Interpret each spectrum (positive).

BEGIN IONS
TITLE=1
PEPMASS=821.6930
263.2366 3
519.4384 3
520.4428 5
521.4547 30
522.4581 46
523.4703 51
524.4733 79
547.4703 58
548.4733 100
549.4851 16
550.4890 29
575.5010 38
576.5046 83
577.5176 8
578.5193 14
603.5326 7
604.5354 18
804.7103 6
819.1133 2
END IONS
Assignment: No confident match or formula. Observed at 10.1 min.

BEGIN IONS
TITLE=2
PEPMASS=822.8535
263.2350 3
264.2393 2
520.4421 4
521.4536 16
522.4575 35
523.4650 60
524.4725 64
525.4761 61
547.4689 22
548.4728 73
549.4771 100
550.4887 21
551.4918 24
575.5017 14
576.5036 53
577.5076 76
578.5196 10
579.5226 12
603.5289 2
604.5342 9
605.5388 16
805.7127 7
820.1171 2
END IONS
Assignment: No confident match or formula. Observed at 10.1 min.

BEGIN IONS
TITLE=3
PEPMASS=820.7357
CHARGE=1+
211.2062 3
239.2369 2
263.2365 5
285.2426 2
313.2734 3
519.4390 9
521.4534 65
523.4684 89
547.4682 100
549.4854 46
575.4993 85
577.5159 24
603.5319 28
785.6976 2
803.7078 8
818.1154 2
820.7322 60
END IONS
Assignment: Level 3: TG 48:2 | C51H94O6 | [M+NH4]+. Observed at 10.1 min.
Assigned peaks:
  263.2365 C18H31O+
  519.4390 C33H59O4+
  549.4854 C35H65O4+
  603.5319 C39H71O4+
  820.7322 precursor

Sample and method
Organism or sample type: Homo sapiens
Material: subcutaneous adipose tissue
Treatment: one hour after acute exercise
Method: QTOF positive mode
Title: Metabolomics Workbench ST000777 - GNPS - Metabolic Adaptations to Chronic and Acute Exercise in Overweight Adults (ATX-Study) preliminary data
